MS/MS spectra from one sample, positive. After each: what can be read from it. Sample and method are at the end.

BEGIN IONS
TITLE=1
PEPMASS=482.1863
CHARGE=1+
57.0343 5
61.0291 2
69.0341 2
73.0290 15
75.0447 10
83.0497 2
84.0449 2
85.0289 3
97.0288 8 C5H5O2+
111.0444 5 C6H7O2+
113.0600 4
115.0392 13 C5H7O3+
126.0551 29 C6H8NO2+
129.0547 7
131.0701 1
133.0495 5
138.0549 24 C7H8NO2+
144.0656 4 C6H10NO3+
147.0650 3
149.0446 2
168.0655 20 C8H10NO3+
186.0760 20 C8H12NO4+
204.0865 100 C8H14NO5+
225.0756 10
243.0868 2
336.1294 2 C13H22NO9+
350.1444 7
482.1871 5 C19H32NO13+ (precursor)
END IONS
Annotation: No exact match. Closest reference: Glycan Le-A Trisaccharide, CC(=O)NC1C(O)OC(CO)C(OC2OC(C)C(O)C(O)C2O)C1OC1OC(CO)C(O)C(O)C1O ([M+H-H2O]+ 512.1974), shifted by -30.0106 (-CH2O). That gives C19H32NO13+. Treat the relationship as a lead only. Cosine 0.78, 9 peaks. Eluted at 5.3 min.

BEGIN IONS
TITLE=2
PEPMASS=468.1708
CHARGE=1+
57.0343 3
61.0291 1
69.0341 4
73.0291 16 C3H5O2+
84.0449 2
85.0289 2
87.0444 1
97.0288 16 C5H5O2+
99.0445 3
103.0393 1
115.0392 20 C5H7O3+
117.0548 1
126.0551 33 C6H8NO2+
133.0495 6 C5H9O4+
138.0550 28 C7H8NO2+
143.0338 1
144.0655 3
149.0447 2
168.0655 22 C8H10NO3+
186.0761 18 C8H12NO4+
204.0866 100 C8H14NO5+
211.0601 12 C10H11O5+
229.0703 3
247.0808 1
300.1068 1
336.1285 12 C13H22NO9+
468.1690 7 C18H30NO13+ (precursor)
END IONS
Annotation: The ion is C18H30NO13+. Likely class: Organooxygen compounds. Possibly formed in the source. Estimated probability 0.97. Eluted at 5.3 min.

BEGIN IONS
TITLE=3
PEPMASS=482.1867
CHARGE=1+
57.0343 5
69.0341 3
73.0290 16
75.0447 10
83.0496 3
84.0448 2
85.0289 4
97.0288 8 C5H5O2+
111.0443 6 C6H7O2+
113.0600 4
115.0392 13 C5H7O3+
126.0551 31 C6H8NO2+
129.0547 8
131.0700 2
133.0496 5
138.0549 28 C7H8NO2+
144.0656 6 C6H10NO3+
147.0653 3
149.0442 2
168.0654 21 C8H10NO3+
186.0761 21 C8H12NO4+
204.0866 100 C8H14NO5+
225.0756 8
297.2544 3
336.1285 2 C13H22NO9+
350.1440 8
464.3839 4
482.1852 5 C19H32NO13+ (precursor)
END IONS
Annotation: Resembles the [M+H-H2O]+ spectrum of Glycan Le-A Trisaccharide (CC(=O)NC1C(O)OC(CO)C(OC2OC(C)C(O)C(O)C2O)C1OC1OC(CO)C(O)C(O)C1O, m/z 512.1974); the precursor differs by -CH2O. Ion formula C19H32NO13+. The formula is firmer than the structure. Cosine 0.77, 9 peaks. Eluted at 5.3 min.

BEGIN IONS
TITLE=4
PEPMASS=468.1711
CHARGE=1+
57.0342 4
61.0292 2
69.0342 4
73.0291 16 C3H5O2+
84.0450 2
85.0289 3
87.0445 1
97.0288 17 C5H5O2+
99.0445 3
115.0392 21 C5H7O3+
117.0546 1
126.0550 33 C6H8NO2+
133.0495 6 C5H9O4+
138.0549 26 C7H8NO2+
144.0653 4 C6H10NO3+
149.0446 1
157.0494 1
168.0655 21 C8H10NO3+
186.0761 17 C8H12NO4+
204.0866 100 C8H14NO5+
211.0601 10 C10H11O5+
229.0704 3
247.0812 1
336.1285 12 C13H22NO9+
468.1703 6 C18H30NO13+ (precursor)
END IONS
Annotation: The ion is C18H30NO13+. Likely class: Organooxygen compounds. Possibly formed in the source. Estimated probability 0.97. Eluted at 5.3 min.

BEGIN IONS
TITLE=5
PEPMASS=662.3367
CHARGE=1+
69.0341 10 C4H5O+
82.9084 4
83.0497 7 C5H7O+
85.0290 11 C4H5O2+
93.0703 14 C7H9+
97.0288 20 C5H5O2+
99.0442 5 C5H7O2+
111.0442 12 C6H7O2+
115.0391 24 C5H7O3+
119.0855 19 C9H11+
121.1014 31
129.0549 24 C6H9O3+
147.0804 31 C10H11O+
149.0960 14 C10H13O+
163.0754 6 C10H11O2+
165.0912 38 C10H13O2+
167.1060 16
183.1018 13 C10H15O3+
187.0601 6 C8H11O5+
205.0706 8 C8H13O6+
279.1234 4 C15H19O5+
281.1385 24 C15H21O5+
293.1368 29
295.1544 6 C16H23O5+
297.1331 19 C15H21O6+
299.1495 7 C15H23O6+
311.1487 100 C16H23O6+
336.2624 5
END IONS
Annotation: Ion C31H52NO14+, likely [M+NH4]+ of C31H48O14; structure open. Estimated probability 0.96. Eluted at 5.3 min.

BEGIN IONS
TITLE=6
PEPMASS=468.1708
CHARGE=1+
57.0343 3
61.0291 2
69.0341 3
73.0290 15 C3H5O2+
84.0448 3
85.0290 3
87.0445 1
97.0288 17 C5H5O2+
99.0444 3
115.0392 21 C5H7O3+
117.0548 1
126.0550 33 C6H8NO2+
133.0495 6 C5H9O4+
138.0549 25 C7H8NO2+
143.0338 1
144.0656 4
149.0444 1
157.0494 1
168.0654 22 C8H10NO3+
186.0761 18 C8H12NO4+
204.0865 100 C8H14NO5+
211.0600 11 C10H11O5+
229.0707 3
247.0822 1
336.1286 13 C13H22NO9+
468.1706 7 C18H30NO13+ (precursor)
END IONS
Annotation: The ion is C18H30NO13+. Likely class: Organooxygen compounds. Possibly formed in the source. Estimated probability 0.97. Eluted at 5.3 min.

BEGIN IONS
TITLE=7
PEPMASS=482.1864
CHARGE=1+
57.0343 5
61.0291 2
69.0342 2
73.0290 17
75.0447 12
83.0497 2
84.0450 3
85.0289 3
97.0288 9 C5H5O2+
111.0443 5 C6H7O2+
113.0600 4
115.0392 13 C5H7O3+
126.0550 27 C6H8NO2+
129.0547 8
133.0495 4
138.0549 28 C7H8NO2+
144.0655 4 C6H10NO3+
147.0650 3
149.0446 2
168.0655 23 C8H10NO3+
186.0761 23 C8H12NO4+
204.0866 100 C8H14NO5+
225.0755 10
243.0865 2
297.2542 4
350.1444 7
464.3847 5
482.1857 4 C19H32NO13+ (precursor)
END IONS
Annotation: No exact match. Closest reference: Glycan Le-A Trisaccharide, CC(=O)NC1C(O)OC(CO)C(OC2OC(C)C(O)C(O)C2O)C1OC1OC(CO)C(O)C(O)C1O ([M+H-H2O]+ 512.1974), shifted by -30.0106 (-CH2O). That gives C19H32NO13+. Treat the relationship as a lead only. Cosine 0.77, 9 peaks. Eluted at 5.3 min.

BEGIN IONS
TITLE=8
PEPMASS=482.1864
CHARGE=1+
57.0343 5
61.0291 2
69.0342 2
73.0290 16
75.0447 12
83.0497 2
84.0449 2
85.0290 4
87.0445 2
97.0288 8 C5H5O2+
111.0443 5 C6H7O2+
113.0599 4
115.0392 13 C5H7O3+
126.0550 31 C6H8NO2+
129.0547 8
133.0497 5
138.0549 28 C7H8NO2+
144.0655 4 C6H10NO3+
147.0650 2
168.0654 24 C8H10NO3+
186.0760 20 C8H12NO4+
204.0866 100 C8H14NO5+
225.0756 10
243.0863 2
297.2529 2
350.1439 6
464.3852 3
482.1852 4 C19H32NO13+ (precursor)
END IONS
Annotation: Level 3: related to the [M+H-H2O]+ ion of Glycan Le-A Trisaccharide, CC(=O)NC1C(O)OC(CO)C(OC2OC(C)C(O)C(O)C2O)C1OC1OC(CO)C(O)C(O)C1O, with -CH2O (-30.0106 Da). That gives C19H32NO13+. The link is tentative. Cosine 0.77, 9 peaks. Eluted at 5.3 min.

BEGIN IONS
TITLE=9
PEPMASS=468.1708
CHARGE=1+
57.0343 3
61.0292 2
69.0342 4
73.0290 16 C3H5O2+
84.0449 3
85.0289 3
87.0444 1
97.0288 18 C5H5O2+
99.0443 3
100.1124 2
115.0392 18 C5H7O3+
117.0546 1
126.0551 33 C6H8NO2+
133.0496 6 C5H9O4+
138.0549 28 C7H8NO2+
144.0656 4 C6H10NO3+
149.0441 1
157.0494 1
168.0655 22 C8H10NO3+
186.0761 19 C8H12NO4+
204.0866 100 C8H14NO5+
211.0600 11 C10H11O5+
229.0710 2
247.0812 1
300.1087 1
336.1285 12 C13H22NO9+
468.1701 6 C18H30NO13+ (precursor)
END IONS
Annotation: The ion is C18H30NO13+. Likely class: Organooxygen compounds. Estimated probability 0.97. Eluted at 5.3 min.

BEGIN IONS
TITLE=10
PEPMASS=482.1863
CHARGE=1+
57.0343 4
61.0292 2
69.0342 2
73.0291 16
75.0447 11
83.0497 3
84.0449 3
85.0289 4
97.0288 9 C5H5O2+
111.0444 5 C6H7O2+
111.0808 2
113.0597 4
115.0392 12 C5H7O3+
126.0551 30 C6H8NO2+
129.0547 8
133.0496 5
138.0549 26 C7H8NO2+
144.0655 4 C6H10NO3+
147.0651 3
149.0441 2
168.0655 21 C8H10NO3+
186.0760 20 C8H12NO4+
200.1646 3
204.0866 100 C8H14NO5+
225.0756 10
243.0857 2
350.1447 7
482.1857 4 C19H32NO13+ (precursor)
END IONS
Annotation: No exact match. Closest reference: Glycan Le-A Trisaccharide, CC(=O)NC1C(O)OC(CO)C(OC2OC(C)C(O)C(O)C2O)C1OC1OC(CO)C(O)C(O)C1O ([M+H-H2O]+ 512.1974), shifted by -30.0106 (-CH2O). Ion formula C19H32NO13+. The scaffold is a hypothesis. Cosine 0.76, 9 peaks. Eluted at 5.4 min.

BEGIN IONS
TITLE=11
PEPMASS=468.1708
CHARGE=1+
57.0343 3
61.0291 2
69.0342 3
73.0291 17 C3H5O2+
84.0449 3
85.0289 2
87.0445 1
97.0288 17 C5H5O2+
99.0444 4
115.0392 19 C5H7O3+
117.0550 1
126.0551 34 C6H8NO2+
133.0497 6 C5H9O4+
138.0549 25 C7H8NO2+
143.0336 1
144.0655 4
149.0446 1
168.0655 21 C8H10NO3+
186.0761 18 C8H12NO4+
204.0866 100 C8H14NO5+
211.0600 11 C10H11O5+
229.0705 3
247.0824 1
300.1074 1
336.1288 12 C13H22NO9+
468.1701 7 C18H30NO13+ (precursor)
END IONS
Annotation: The ion is C18H30NO13+. Likely class: Organooxygen compounds. Estimated probability 0.97. Eluted at 5.4 min.

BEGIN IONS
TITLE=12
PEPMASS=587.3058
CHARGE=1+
95.0862 2
109.1015 8 C8H13+
111.0445 1
121.1013 7
135.1172 3
139.1117 5 C9H15O+
141.0182 3
149.1328 5 C11H17+
175.1481 2
177.1270 2
203.1433 1
231.1588 2
245.2268 1
255.2107 4 C19H27+
273.2211 14 C19H29O+
283.1866 4
291.2312 14 C19H31O2+
301.2160 18 C20H29O2+
301.2480 2
319.2276 5 C20H31O3+
337.2371 5 C20H33O4+
347.2577 5 C22H35O3+
365.2686 67 C22H37O4+
375.2530 11 C23H35O4+
393.2633 100 C23H37O5+
411.2738 6 C23H39O6+
523.2898 2
587.3045 3 C29H47O12+ (precursor)
END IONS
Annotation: Best ion formula, uncertain: C29H47O12+. Estimated probability 0.87. Eluted at 5.4 min.

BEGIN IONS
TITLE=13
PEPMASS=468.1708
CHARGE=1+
57.0343 3
61.0291 2
69.0342 3
73.0290 18 C3H5O2+
84.0449 3
85.0289 3
97.0288 17 C5H5O2+
99.0444 3
115.0392 20 C5H7O3+
117.0548 1
126.0551 35 C6H8NO2+
133.0496 6 C5H9O4+
138.0549 26 C7H8NO2+
144.0654 4
149.0445 2
157.0493 1
168.0655 22 C8H10NO3+
186.0761 18 C8H12NO4+
204.0866 100 C8H14NO5+
211.0600 11 C10H11O5+
229.0706 3
247.0812 1
336.1288 12 C13H22NO9+
468.1712 6 C18H30NO13+ (precursor)
END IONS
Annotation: The ion is C18H30NO13+. Likely class: Organooxygen compounds. Estimated probability 0.97. Eluted at 5.4 min.

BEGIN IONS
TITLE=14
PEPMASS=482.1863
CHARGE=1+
57.0343 4
61.0292 2
69.0342 3
73.0291 16
75.0447 12
83.0498 2
84.0450 3
85.0289 4
97.0288 9 C5H5O2+
111.0443 5 C6H7O2+
113.0599 3
115.0393 13 C5H7O3+
126.0551 30 C6H8NO2+
129.0548 8
133.0496 5
138.0549 23 C7H8NO2+
144.0653 4 C6H10NO3+
147.0650 2
149.0448 2
168.0656 20 C8H10NO3+
186.0761 19 C8H12NO4+
200.1646 1
204.0866 100 C8H14NO5+
225.0757 9
243.0857 1
336.1294 2 C13H22NO9+
350.1449 8
482.1842 4 C19H32NO13+ (precursor)
END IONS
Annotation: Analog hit: Glycan Le-A Trisaccharide | CC(=O)NC1C(O)OC(CO)C(OC2OC(C)C(O)C(O)C2O)C1OC1OC(CO)C(O)C(O)C1O | [M+H-H2O]+ | delta -30.0106 | -CH2O. That gives C19H32NO13+. The link is tentative. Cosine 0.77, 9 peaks. Eluted at 5.4 min.

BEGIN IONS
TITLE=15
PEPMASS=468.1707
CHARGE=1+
57.0343 3
61.0292 3
69.0342 3
73.0290 17 C3H5O2+
84.0450 3
85.0289 3
97.0288 17 C5H5O2+
99.0445 3
115.0392 20 C5H7O3+
117.0547 1
126.0551 33 C6H8NO2+
133.0496 6 C5H9O4+
138.0549 27 C7H8NO2+
144.0656 4
149.0443 2
157.0495 1
168.0655 23 C8H10NO3+
186.0761 18 C8H12NO4+
204.0866 100 C8H14NO5+
211.0601 12 C10H11O5+
229.0704 3
247.0816 2
336.1287 14 C13H22NO9+
468.1706 7 C18H30NO13+ (precursor)
END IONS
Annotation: The ion is C18H30NO13+. Likely class: Organooxygen compounds. Estimated probability 0.97. Eluted at 5.4 min.

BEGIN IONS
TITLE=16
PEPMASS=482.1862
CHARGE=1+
57.0343 5
61.0292 2
69.0342 2
73.0291 16
75.0447 12
83.0496 2
84.0450 2
85.0289 4
97.0288 9 C5H5O2+
111.0443 5 C6H7O2+
113.0600 4
115.0392 14 C5H7O3+
126.0551 31 C6H8NO2+
129.0547 8
131.0704 1
133.0496 5
138.0550 24 C7H8NO2+
144.0656 4 C6H10NO3+
147.0651 2
149.0444 2
168.0655 21 C8H10NO3+
186.0761 20 C8H12NO4+
204.0866 100 C8H14NO5+
225.0756 9
243.0856 2
336.1297 2 C13H22NO9+
350.1446 8
482.1871 5 C19H32NO13+ (precursor)
END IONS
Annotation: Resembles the [M+H-H2O]+ spectrum of Glycan Le-A Trisaccharide (CC(=O)NC1C(O)OC(CO)C(OC2OC(C)C(O)C(O)C2O)C1OC1OC(CO)C(O)C(O)C1O, m/z 512.1974); the precursor differs by -CH2O. Ion formula C19H32NO13+. The formula is firmer than the structure. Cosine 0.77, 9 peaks. Eluted at 5.4 min.

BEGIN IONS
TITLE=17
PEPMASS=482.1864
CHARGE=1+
57.0343 5
61.0291 2
69.0342 2
73.0291 17
75.0447 11
83.0497 2
84.0449 2
85.0290 3
97.0288 9 C5H5O2+
111.0444 5 C6H7O2+
113.0600 4
115.0392 13 C5H7O3+
126.0551 31 C6H8NO2+
129.0547 8
131.0704 2
133.0496 5
138.0549 25 C7H8NO2+
144.0655 5 C6H10NO3+
147.0650 3
149.0449 2
168.0655 22 C8H10NO3+
186.0761 21 C8H12NO4+
204.0866 100 C8H14NO5+
225.0757 10
261.0971 2
336.1288 2 C13H22NO9+
350.1447 6
482.1868 5 C19H32NO13+ (precursor)
END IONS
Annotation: Level 3: related to the [M+H-H2O]+ ion of Glycan Le-A Trisaccharide, CC(=O)NC1C(O)OC(CO)C(OC2OC(C)C(O)C(O)C2O)C1OC1OC(CO)C(O)C(O)C1O, with -CH2O (-30.0106 Da). That gives C19H32NO13+. The formula is firmer than the structure. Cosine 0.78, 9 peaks. Eluted at 5.4 min.

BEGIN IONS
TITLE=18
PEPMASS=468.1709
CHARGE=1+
57.0343 3
61.0291 2
69.0342 3
73.0291 16 C3H5O2+
84.0449 3
85.0290 3
87.0446 1
97.0288 18 C5H5O2+
99.0443 3
115.0392 21 C5H7O3+
117.0548 1
126.0551 34 C6H8NO2+
133.0496 6 C5H9O4+
138.0549 25 C7H8NO2+
144.0655 4
149.0446 2
168.0655 20 C8H10NO3+
186.0762 18 C8H12NO4+
204.0866 100 C8H14NO5+
211.0600 11 C10H11O5+
229.0704 3
247.0808 2
300.1073 1
336.1288 14 C13H22NO9+
468.1707 7 C18H30NO13+ (precursor)
END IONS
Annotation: The ion is C18H30NO13+. Likely class: Organooxygen compounds. Estimated probability 0.97. Eluted at 5.5 min.

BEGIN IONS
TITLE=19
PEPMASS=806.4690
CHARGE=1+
73.0292 3
84.0450 3
85.0288 1
95.0859 1
115.0392 2
121.1012 1
123.1171 1
126.0550 29 C6H8NO2+
129.0541 1
137.1322 1
138.0547 9 C7H8NO2+
144.0651 2
168.0656 11 C8H10NO3+
177.1635 1
186.0758 10 C8H12NO4+
187.1490 1
191.1793 3
203.1794 2
204.0866 100 C8H14NO5+
205.1960 1
222.0974 10 C8H16NO6+
311.1488 1
336.1286 26 C13H22NO9+
435.3246 3
453.3330 2
600.3861 1
END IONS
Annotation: The ion is C43H68NO13+. Estimated probability 0.96. Eluted at 5.5 min.

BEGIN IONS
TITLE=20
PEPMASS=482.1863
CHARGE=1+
57.0343 5
61.0292 2
69.0342 2
73.0291 16
75.0447 11
83.0497 2
84.0449 3
85.0289 4
97.0289 8 C5H5O2+
111.0444 5 C6H7O2+
113.0600 4
115.0392 13 C5H7O3+
126.0551 32 C6H8NO2+
129.0548 8
131.0704 2
133.0495 5
138.0550 25 C7H8NO2+
144.0655 4 C6H10NO3+
147.0654 2
149.0443 2
168.0656 19 C8H10NO3+
186.0762 20 C8H12NO4+
204.0867 100 C8H14NO5+
225.0757 9
243.0865 2
336.1287 2 C13H22NO9+
350.1442 6
482.1876 4 C19H32NO13+ (precursor)
END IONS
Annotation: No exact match. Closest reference: Glycan Le-A Trisaccharide, CC(=O)NC1C(O)OC(CO)C(OC2OC(C)C(O)C(O)C2O)C1OC1OC(CO)C(O)C(O)C1O ([M+H-H2O]+ 512.1974), shifted by -30.0106 (-CH2O). Ion formula C19H32NO13+. Treat the relationship as a lead only. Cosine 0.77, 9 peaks. Eluted at 5.5 min.

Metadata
Sample origin: Acacia paradoxa
Mass spectrometer: Orbitrap Fusion
Study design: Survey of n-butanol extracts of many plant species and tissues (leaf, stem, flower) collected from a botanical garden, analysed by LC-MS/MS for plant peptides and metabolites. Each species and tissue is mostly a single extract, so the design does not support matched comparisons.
Setting: botanical garden, adult live plants
Project: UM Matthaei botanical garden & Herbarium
